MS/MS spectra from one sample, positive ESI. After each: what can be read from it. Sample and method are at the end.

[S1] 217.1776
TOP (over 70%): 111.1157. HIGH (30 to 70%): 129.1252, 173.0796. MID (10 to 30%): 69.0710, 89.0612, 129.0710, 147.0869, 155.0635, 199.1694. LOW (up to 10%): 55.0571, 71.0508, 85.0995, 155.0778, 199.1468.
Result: Ion C12H25O3+, likely [M+H]+ of C12H24O3; structure open. (p = 0.92). Retention 634 s.
Candidates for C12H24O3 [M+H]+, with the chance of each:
  CC(C)C(=O)OCC(C)(C)C(O)C(C)C: 0.20
  3-hydroxy-2,4,4-trimethylpentyl 2-methylpropanoate, CC(C)C(=O)OCC(C)C(O)C(C)(C)C: 0.03
  Propanoic acid, 2-methyl-, 2-ethyl-3-hydroxyhexyl ester, CCCC(O)C(CC)COC(=O)C(C)C: 0.03
  other: 0.74
Annotated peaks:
  69.0710 = C5H9+
  71.0508 = C4H7O+
  111.1157 = C8H15+
  199.1694 = C12H23O2+ (loss of H2O)

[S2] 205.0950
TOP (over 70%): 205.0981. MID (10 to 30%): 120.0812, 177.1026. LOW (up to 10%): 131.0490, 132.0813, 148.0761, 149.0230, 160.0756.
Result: Ion C11H13N2O2+, likely [M+H]+ of C11H12N2O2; structure open. (p = 0.98). Retention 643 s.
Candidates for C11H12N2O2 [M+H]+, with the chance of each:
  O=C1CNC(=O)C(Cc2ccccc2)N1: 0.08
  3-methyl-3-phenylpiperazine-2,6-dione, CC1(c2ccccc2)NCC(=O)NC1=O: 0.04
  other: 0.88
Annotated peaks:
  120.0812 = C8H10N+ (loss of C3H3NO2)
  131.0490 = C9H7O+ (loss of C2H6N2O)
  132.0813 = C9H10N+ (loss of C2H3NO2)
  148.0761 = C9H10NO+ (loss of C2H3NO)
  160.0756 = C10H10NO+ (loss of CH3NO)
  177.1026 = C10H13N2O+ (loss of CO)
  205.0981 = C11H13N2O2+ (precursor)

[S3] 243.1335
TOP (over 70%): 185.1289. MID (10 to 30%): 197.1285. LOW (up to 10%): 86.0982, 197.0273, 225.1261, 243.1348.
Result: Ion C11H19N2O4+, likely [M+H]+ of C11H18N2O4; structure open. (p = 0.97). Retention 653 s.
Annotated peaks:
  185.1289 = C9H17N2O2+ (loss of C2H2O2)
  197.1285 = C10H17N2O2+ (loss of CH2O2)
  225.1261 = C11H17N2O3+ (loss of H2O)
  243.1348 = C11H19N2O4+ (precursor)

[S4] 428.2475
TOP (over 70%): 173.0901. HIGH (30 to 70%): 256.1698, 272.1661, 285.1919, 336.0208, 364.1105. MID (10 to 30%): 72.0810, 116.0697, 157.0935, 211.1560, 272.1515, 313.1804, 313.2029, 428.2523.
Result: Ion C19H34N5O6+, likely [M+H]+ of C19H33N5O6; structure open. (p = 0.93). Retention 656 s.
Candidates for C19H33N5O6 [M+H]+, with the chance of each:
  CC(C)C(N)C(=O)NCC(=O)NC(C(=O)NCC(=O)N1CCCC1C(=O)O)C(C)C (in silico): 0.10
  other: 0.90
Annotated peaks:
  72.0810 = C4H10N+
  211.1560 = C10H19N4O+
  256.1698 = C17H22NO+
  272.1515 = C13H22NO5+
  272.1661 = C17H22NO2+
  285.1919 = C13H25N4O3+
  428.2523 = C19H34N5O6+ (precursor)

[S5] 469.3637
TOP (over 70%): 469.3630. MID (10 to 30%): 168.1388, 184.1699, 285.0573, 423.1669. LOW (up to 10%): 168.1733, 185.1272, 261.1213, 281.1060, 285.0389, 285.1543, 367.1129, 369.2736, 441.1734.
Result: No confident match or formula. Retention 656 s.

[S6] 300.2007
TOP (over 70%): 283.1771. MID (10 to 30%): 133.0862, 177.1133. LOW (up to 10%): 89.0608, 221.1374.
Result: [M+NH4]+ of C12H26O7: Hexaethylene glycol, OCCOCCOCCOCCOCCOCCO. (p = 0.95). Retention 657 s.
Candidates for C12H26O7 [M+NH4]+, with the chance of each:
  Hexaethylene glycol, OCCOCCOCCOCCOCCOCCO: 0.95
  other: 0.05
Annotated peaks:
  89.0608 = C4H9O2+
  133.0862 = C6H13O3+
  283.1771 = C12H27O7+ (loss of NH3)

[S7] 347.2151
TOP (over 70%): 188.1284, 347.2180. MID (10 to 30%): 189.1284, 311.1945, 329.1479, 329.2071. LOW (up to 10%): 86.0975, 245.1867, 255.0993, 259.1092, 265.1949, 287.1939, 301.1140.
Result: Ion C16H31N2O6+, likely [M+H]+ of C16H30N2O6; structure open. Likely class: Carboxylic acids and derivatives. (p = 0.97). Retention 659 s.
Annotated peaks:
  86.0975 = C5H12N+
  188.1284 = C9H18NO3+
  189.1284 = C13H17O+
  245.1867 = C12H25N2O3+
  265.1949 = C15H25N2O2+ (loss of CH6O4)
  311.1945 = C16H27N2O4+ (loss of 2 H2O)
  329.2071 = C16H29N2O5+ (loss of H2O)
  347.2180 = C16H31N2O6+ (precursor)

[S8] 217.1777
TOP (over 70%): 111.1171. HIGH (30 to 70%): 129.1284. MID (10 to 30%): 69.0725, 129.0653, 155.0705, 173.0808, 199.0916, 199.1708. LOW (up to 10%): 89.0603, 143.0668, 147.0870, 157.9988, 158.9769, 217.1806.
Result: Ion C12H25O3+, likely [M+H]+ of C12H24O3; structure open. (p = 0.93). Retention 669 s.
Candidates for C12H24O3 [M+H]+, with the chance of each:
  CC(C)C(=O)OCC(C)(C)C(O)C(C)C: 0.20
  3-hydroxy-2,4,4-trimethylpentyl 2-methylpropanoate, CC(C)C(=O)OCC(C)C(O)C(C)(C)C: 0.03
  Propanoic acid, 2-methyl-, 2-ethyl-3-hydroxyhexyl ester, CCCC(O)C(CC)COC(=O)C(C)C: 0.03
  other: 0.74
Annotated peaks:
  111.1171 = C8H15+
  129.1284 = C8H17O+ (loss of C4H8O2)
  199.1708 = C12H23O2+ (loss of H2O)
  217.1806 = C12H25O3+ (precursor)

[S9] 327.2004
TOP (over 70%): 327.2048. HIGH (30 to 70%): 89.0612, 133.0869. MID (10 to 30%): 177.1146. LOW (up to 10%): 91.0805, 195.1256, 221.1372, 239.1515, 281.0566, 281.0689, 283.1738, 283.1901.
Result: Ion formula C14H31O8+; adduct and structure open. (p = 1.00). Retention 687 s.
Annotated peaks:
  89.0612 = C4H9O2+
  133.0869 = C6H13O3+
  177.1146 = C8H17O4+
  221.1372 = C10H21O5+
  239.1515 = C10H23O6+ (loss of C4H8O2)
  283.1738 = C12H27O7+ (loss of C2H4O)
  327.2048 = C14H31O8+ (precursor)

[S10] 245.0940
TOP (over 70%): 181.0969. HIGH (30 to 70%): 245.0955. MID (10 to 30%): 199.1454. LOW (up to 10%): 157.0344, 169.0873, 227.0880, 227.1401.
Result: Ion C10H17N2O3S+, likely [M+H]+ of C10H16N2O3S; structure open. (p = 0.96). Retention 714 s.
Candidates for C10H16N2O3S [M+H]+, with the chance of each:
  Cyclo(L-Pro-OMet), C[S+]([O-])CCC1NC(=O)C2CCCN2C1=O: 0.29
  other: 0.71
Annotated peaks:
  169.0873 = C9H13O3+ (loss of CH4N2S)
  181.0969 = C9H13N2O2+ (loss of CH4OS)
  227.0880 = C10H15N2O2S+ (loss of H2O)
  245.0955 = C10H17N2O3S+ (precursor)

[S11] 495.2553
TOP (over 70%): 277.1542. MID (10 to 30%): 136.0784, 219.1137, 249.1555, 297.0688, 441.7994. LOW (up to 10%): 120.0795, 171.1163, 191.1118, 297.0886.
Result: No annotation. Retention 715 s.

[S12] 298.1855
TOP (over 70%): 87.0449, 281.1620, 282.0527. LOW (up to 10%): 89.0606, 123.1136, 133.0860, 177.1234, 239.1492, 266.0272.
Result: Ion C12H28NO7+, likely [M+NH4]+ of C12H24O7; structure open. (p = 0.98). Retention 722 s.
Candidates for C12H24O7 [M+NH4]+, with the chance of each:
  CC(=O)OCCOCCOCCOCCOCCO (in silico): 0.14
  O=CCOCCOCCOCCOCCOCCO: 0.10
  other: 0.76
Annotated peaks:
  87.0449 = C4H7O2+
  89.0606 = C4H9O2+
  133.0860 = C6H13O3+
  239.1492 = C10H23O6+ (loss of C2H5NO)
  281.1620 = C12H25O7+ (loss of NH3)

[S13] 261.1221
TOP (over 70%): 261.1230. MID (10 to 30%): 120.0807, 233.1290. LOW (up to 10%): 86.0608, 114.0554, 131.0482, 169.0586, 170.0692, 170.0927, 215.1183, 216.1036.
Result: Formula C14H16N2O3, ion [M+H]+. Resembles cyclo(Phe-4-Hyp) (O=C1NC(Cc2ccccc2)C(=O)N2CC(O)CC12) but not peak for peak; possibly an isomer. Retention 728 s.
Annotated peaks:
  114.0554 = C5H8NO2+
  120.0807 = C8H10N+
  131.0482 = C9H7O+
  215.1183 = C13H15N2O+ (loss of CH2O2)
  233.1290 = C13H17N2O2+ (loss of CO)
  261.1230 = C14H17N2O3+ (precursor)

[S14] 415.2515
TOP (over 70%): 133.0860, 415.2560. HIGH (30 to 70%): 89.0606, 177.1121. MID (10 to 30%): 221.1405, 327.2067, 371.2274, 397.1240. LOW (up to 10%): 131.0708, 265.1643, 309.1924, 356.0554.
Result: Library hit: Nonaethylene glycol; C18H38O10; [M+H]+; O(CCOCCOCCOCCO)CCOCCOCCOCCOCCO. Retention 732 s.
Annotated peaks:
  89.0606 = C4H9O2+
  131.0708 = C6H11O3+
  133.0860 = C6H13O3+
  177.1121 = C8H17O4+
  221.1405 = C10H21O5+
  265.1643 = C12H25O6+
  309.1924 = C14H29O7+
  371.2274 = C16H35O9+ (loss of C2H4O)
  415.2560 = C18H39O10+ (precursor)

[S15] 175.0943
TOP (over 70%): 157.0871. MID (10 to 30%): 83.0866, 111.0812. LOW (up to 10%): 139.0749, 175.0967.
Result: Ion formula C8H15O4+; adduct and structure open. Likely class: Fatty Acyls. (p = 1.00). Retention 740 s.
Annotated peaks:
  83.0866 = C6H11+ (loss of C2H4O4)
  111.0812 = C7H11O+ (loss of CH2O2 + H2O)
  139.0749 = C8H11O2+ (loss of 2 H2O)
  157.0871 = C8H13O3+ (loss of H2O)
  175.0967 = C8H15O4+ (precursor)

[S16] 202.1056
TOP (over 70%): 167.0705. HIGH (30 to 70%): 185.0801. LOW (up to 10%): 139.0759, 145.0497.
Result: Ion C9H16NO4+, likely [M+NH4]+ of C9H12O4; structure open. (p = 0.91). Retention 741 s.
Annotated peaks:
  167.0705 = C9H11O3+ (loss of H2O + NH3)
  185.0801 = C9H13O4+ (loss of NH3)

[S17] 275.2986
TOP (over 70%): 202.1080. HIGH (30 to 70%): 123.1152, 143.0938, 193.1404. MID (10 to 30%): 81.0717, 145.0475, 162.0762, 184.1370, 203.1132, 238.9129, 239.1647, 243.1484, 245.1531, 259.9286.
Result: No annotation. Retention 742 s.

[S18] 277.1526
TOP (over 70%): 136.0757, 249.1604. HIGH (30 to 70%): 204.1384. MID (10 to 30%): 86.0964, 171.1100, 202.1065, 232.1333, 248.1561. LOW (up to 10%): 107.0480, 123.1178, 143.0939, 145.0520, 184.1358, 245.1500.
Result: Formula C15H20N2O3, ion [M+H]+. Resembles Cyclo(Tyr-Leu) (CC(C)CC1NC(=O)C(Cc2ccc(O)cc2)NC1=O) but not peak for peak; possibly an isomer. Retention 742 s.
Annotated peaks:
  86.0964 = C5H12N+
  107.0480 = C7H7O+
  136.0757 = C8H10NO+
  232.1333 = C14H18NO2+ (loss of CH3NO)
  249.1604 = C14H21N2O2+ (loss of CO)

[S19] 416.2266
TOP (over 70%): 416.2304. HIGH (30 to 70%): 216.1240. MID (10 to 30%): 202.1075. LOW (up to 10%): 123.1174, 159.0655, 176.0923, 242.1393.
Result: Ion C20H34NO8+, likely [M+H]+ of C20H33NO8; structure open. (p = 0.96). Retention 746 s.
Candidates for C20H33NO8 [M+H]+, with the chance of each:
  COC(=O)CCC(=O)OCCN1C(C)(C)CC(OC(=O)CCC(=O)O)CC1(C)C (in silico): 0.17
  other: 0.83
Annotated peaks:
  123.1174 = C9H15+
  159.0655 = C7H11O4+
  202.1075 = C9H16NO4+
  216.1240 = C10H18NO4+
  416.2304 = C20H34NO8+ (precursor)

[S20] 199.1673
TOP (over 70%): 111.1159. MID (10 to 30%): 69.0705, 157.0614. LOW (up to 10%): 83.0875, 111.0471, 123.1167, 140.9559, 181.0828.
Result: Ion formula C12H23O2+; adduct and structure open. (p = 0.92). Retention 756 s.
Annotated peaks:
  69.0705 = C5H9+
  83.0875 = C6H11+
  111.1159 = C8H15+ (loss of C4H8O2)
  123.1167 = C9H15+ (loss of C3H8O2)

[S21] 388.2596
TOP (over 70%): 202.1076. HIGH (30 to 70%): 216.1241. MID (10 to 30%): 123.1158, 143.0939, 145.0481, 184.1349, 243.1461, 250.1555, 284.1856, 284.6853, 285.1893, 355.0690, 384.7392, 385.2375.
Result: No confident match or formula. Retention 756 s.

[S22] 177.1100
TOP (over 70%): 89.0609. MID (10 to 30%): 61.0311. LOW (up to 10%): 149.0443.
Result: Ion formula C8H17O4+; adduct and structure open. (p = 1.00). Retention 757 s.
Annotated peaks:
  89.0609 = C4H9O2+ (loss of C4H8O2)

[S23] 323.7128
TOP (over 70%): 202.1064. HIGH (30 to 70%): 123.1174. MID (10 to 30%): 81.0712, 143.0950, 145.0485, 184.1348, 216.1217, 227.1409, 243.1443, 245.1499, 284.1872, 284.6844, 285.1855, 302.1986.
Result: No confident match or formula. Retention 759 s.

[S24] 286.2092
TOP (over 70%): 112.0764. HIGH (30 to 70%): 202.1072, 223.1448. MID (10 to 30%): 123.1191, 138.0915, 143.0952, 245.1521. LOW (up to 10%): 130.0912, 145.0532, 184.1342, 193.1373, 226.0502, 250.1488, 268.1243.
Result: Unassigned. Retention 760 s.

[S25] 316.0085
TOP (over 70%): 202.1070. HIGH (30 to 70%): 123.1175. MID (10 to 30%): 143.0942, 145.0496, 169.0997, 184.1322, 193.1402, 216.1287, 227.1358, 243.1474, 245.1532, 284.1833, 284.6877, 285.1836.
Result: Unassigned. Retention 774 s.

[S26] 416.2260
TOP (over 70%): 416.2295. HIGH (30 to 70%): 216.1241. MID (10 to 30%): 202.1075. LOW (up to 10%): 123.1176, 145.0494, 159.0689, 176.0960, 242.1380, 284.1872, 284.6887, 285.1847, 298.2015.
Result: Ion C20H34NO8+, likely [M+H]+ of C20H33NO8; structure open. (p = 0.93). Retention 778 s.
Candidates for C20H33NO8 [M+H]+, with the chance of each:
  COC(=O)CCC(=O)OCCN1C(C)(C)CC(OC(=O)CCC(=O)O)CC1(C)C (in silico): 0.17
  other: 0.83
Annotated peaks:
  123.1176 = C9H15+
  202.1075 = C9H16NO4+
  216.1241 = C10H18NO4+
  242.1380 = C12H20NO4+
  284.1872 = C15H26NO4+
  285.1847 = C19H25O2+
  298.2015 = C16H28NO4+
  416.2295 = C20H34NO8+ (precursor)

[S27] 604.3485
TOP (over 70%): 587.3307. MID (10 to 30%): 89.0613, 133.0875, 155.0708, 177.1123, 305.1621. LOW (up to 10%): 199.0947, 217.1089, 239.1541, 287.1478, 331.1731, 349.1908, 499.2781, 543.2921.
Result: Ion C26H54NO14+, likely [M+NH4]+ of C26H50O14; structure open. (p = 0.95). Retention 779 s.
Annotated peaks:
  89.0613 = C4H9O2+
  133.0875 = C6H13O3+
  155.0708 = C8H11O3+
  177.1123 = C8H17O4+
  217.1089 = C10H17O5+
  287.1478 = C14H23O6+
  305.1621 = C14H25O7+
  499.2781 = C22H43O12+
  587.3307 = C26H51O14+ (loss of NH3)

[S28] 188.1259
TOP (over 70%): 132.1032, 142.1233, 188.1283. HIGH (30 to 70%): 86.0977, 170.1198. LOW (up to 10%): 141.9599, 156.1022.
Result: Ion C9H18NO3+, likely [M+H]+ of C9H17NO3; structure open. (p = 0.99). Retention 780 s.
Annotated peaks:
  86.0977 = C5H12N+
  132.1032 = C6H14NO2+ (loss of C3H4O)
  142.1233 = C8H16NO+ (loss of CH2O2)
  170.1198 = C9H16NO2+ (loss of H2O)
  188.1283 = C9H18NO3+ (precursor)

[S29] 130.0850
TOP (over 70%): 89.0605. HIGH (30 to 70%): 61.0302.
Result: Ion formula C6H12NO2+; adduct and structure open. (p = 1.00). Retention 784 s.
Annotated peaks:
  61.0302 = C2H5O2+ (loss of C4H7N)
  89.0605 = C4H9O2+ (loss of C2H3N)

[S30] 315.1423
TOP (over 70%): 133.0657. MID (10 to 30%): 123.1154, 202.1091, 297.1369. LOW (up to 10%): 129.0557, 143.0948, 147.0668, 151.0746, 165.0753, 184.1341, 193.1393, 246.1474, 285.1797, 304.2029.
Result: Ion C15H23O7+, likely [M+H]+ of C15H22O7; structure open. (p = 0.94). Retention 795 s.
Candidates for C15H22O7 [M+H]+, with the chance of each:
  [(2S,3R,4R,5R)-2,3,4,5,6-pentahydroxyhexyl] 4-ethylbenzoate, CCc1ccc(C(=O)OCC(O)C(O)C(O)C(O)CO)cc1: 0.29
  other: 0.71
Annotated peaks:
  129.0557 = C6H9O3+
  133.0657 = C9H9O+
  147.0668 = C6H11O4+
  151.0746 = C9H11O2+
  165.0753 = C6H13O5+
  297.1369 = C15H21O6+ (loss of H2O)

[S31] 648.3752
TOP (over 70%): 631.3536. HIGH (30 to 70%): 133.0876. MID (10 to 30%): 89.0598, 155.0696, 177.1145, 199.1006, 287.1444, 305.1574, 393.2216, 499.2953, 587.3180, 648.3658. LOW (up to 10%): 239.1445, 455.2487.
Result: Ion C28H58NO15+, likely [M+NH4]+ of C28H54O15; structure open. (p = 0.90). Retention 795 s.
Candidates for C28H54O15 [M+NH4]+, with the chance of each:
  OCCOCCOCCOCCOCCOCCOC1COC2C(OCCOCCOCCOCCOCCO)COC12 (in silico): 0.08
  O=C(O)CCCCC(=O)OCCOCCOCCOCCOCCOCCOCCOCCOCCOCCOCCO: 0.05
  other: 0.87
Annotated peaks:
  89.0598 = C4H9O2+
  133.0876 = C6H13O3+
  155.0696 = C8H11O3+
  177.1145 = C8H17O4+
  239.1445 = C17H19O+
  287.1444 = C21H19O+
  455.2487 = C20H39O11+
  499.2953 = C26H43O9+
  631.3536 = C28H55O15+ (loss of NH3)

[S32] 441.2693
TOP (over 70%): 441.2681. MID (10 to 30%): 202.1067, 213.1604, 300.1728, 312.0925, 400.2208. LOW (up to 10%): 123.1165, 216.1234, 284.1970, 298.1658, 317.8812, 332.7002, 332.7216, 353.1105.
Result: Unassigned. Retention 796 s.

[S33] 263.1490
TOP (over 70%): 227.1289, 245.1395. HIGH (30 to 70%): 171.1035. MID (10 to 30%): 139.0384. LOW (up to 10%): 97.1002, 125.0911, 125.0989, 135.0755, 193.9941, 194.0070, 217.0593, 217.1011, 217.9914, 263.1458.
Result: Ion C12H23O6+, likely [M+H]+ of C12H22O6; structure open. Likely class: Hydroxy acids and derivatives. (p = 0.91). Retention 800 s.
Annotated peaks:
  97.1002 = C7H13+
  139.0384 = C7H7O3+
  171.1035 = C9H15O3+ (loss of C3H8O3)
  227.1289 = C12H19O4+ (loss of 2 H2O)
  245.1395 = C12H21O5+ (loss of H2O)

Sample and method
Mass spectrometer: TripleTOF 5600
Preparation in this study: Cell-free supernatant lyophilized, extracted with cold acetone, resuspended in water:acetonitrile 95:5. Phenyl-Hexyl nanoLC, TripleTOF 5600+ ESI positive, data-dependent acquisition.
Sample: material: culture medium; run type: medium control; method: TripleTOF 5600+ positive, Phenyl-Hexyl nanoLC; treatment: 1 M NaCl (optimal)
Dataset: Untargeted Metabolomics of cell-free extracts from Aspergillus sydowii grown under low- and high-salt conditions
Keywords: untargeted metabolomics, exometabolome, aspergillus
